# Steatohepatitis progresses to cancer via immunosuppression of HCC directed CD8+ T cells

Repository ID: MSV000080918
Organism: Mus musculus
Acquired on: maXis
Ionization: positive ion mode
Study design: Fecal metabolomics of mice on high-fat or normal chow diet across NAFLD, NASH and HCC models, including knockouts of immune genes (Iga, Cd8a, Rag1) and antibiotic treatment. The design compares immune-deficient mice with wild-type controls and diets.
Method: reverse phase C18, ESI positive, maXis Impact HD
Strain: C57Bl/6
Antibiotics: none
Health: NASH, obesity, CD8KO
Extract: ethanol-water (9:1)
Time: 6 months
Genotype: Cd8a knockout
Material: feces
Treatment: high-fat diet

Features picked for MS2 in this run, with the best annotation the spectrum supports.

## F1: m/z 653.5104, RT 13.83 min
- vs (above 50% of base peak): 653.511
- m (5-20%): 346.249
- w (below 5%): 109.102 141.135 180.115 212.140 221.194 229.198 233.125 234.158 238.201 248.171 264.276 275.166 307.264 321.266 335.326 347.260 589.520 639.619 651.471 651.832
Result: Not annotated.

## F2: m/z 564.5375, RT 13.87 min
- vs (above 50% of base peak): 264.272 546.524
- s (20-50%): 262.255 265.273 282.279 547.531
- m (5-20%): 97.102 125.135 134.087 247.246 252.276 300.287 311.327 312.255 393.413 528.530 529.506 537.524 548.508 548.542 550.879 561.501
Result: ceramide; Cer 18:1;O2/18:1; C36H69NO3; [M+H]+. Double-bond positions are not determined.

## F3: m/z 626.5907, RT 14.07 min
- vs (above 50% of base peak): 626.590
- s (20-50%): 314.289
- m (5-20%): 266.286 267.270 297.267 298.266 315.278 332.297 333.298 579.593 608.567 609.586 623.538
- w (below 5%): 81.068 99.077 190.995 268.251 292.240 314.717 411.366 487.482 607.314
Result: Unassigned.

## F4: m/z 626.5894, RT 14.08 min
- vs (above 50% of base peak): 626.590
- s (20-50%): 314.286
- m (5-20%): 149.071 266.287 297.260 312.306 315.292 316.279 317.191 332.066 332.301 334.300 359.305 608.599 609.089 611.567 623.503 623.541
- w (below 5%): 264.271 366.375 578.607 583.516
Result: Unknown.

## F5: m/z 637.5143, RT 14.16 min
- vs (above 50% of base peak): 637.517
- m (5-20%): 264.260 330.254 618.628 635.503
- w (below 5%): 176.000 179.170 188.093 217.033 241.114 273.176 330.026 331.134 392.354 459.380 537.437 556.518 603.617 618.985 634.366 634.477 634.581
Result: No confident match or formula.

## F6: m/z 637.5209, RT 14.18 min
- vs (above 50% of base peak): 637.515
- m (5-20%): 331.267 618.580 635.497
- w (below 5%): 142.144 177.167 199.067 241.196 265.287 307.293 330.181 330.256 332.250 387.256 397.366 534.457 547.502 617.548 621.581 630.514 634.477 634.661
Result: Not annotated.

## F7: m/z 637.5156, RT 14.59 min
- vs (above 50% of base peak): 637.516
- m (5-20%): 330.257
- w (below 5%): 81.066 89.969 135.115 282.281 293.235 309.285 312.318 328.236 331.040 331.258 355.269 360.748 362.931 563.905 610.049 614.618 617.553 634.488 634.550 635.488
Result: Unassigned.

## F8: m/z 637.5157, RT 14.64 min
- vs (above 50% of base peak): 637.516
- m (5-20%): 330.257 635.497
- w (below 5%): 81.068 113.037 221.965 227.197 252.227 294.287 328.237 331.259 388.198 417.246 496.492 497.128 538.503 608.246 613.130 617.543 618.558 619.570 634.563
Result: Unassigned.

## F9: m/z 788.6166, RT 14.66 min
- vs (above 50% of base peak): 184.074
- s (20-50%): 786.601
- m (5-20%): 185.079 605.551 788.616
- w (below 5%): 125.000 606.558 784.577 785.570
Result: Lipid: PC 36:1 (C44H86NO8P, [M+H]+). Only the total of carbons and double bonds is known.

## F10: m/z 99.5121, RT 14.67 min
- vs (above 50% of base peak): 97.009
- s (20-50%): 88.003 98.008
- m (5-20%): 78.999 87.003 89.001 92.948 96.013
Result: No annotation.

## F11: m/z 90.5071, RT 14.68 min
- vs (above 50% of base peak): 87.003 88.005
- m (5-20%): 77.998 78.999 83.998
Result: Unassigned.

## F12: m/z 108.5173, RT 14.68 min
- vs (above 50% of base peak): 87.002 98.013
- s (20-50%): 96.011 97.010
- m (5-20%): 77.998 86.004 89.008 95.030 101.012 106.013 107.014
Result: Unknown.

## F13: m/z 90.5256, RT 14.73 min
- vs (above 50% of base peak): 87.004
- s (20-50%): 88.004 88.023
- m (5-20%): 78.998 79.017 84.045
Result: Unassigned.

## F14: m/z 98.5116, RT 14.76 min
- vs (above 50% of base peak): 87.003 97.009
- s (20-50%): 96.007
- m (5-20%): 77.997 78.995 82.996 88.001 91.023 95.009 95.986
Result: No annotation.

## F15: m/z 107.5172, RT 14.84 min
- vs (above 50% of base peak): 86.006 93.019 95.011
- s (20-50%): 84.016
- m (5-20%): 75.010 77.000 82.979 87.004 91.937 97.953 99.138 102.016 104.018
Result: No confident match or formula.

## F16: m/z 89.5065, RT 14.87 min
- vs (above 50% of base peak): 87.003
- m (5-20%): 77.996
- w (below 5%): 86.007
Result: Not annotated.

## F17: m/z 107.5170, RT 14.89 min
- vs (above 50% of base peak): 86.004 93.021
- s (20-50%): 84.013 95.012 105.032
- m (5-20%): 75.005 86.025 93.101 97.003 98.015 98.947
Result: No confident match or formula.

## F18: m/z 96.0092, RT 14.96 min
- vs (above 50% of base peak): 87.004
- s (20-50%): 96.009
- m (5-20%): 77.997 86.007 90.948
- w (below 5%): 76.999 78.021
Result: Unknown.

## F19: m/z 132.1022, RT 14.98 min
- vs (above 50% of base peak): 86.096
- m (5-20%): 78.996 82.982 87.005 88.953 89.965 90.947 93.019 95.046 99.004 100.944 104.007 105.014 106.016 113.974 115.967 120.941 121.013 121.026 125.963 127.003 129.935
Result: Composition C6H14NO2+; not identified further. (p = 0.98).
Ranked candidates for C6H13NO2 [M+H]+: 0.07 Leucine, CC(C)CC(N)C(=O)O | 0.05 Isoleucine, CCC(C)C(N)C(=O)O | 0.88 not listed
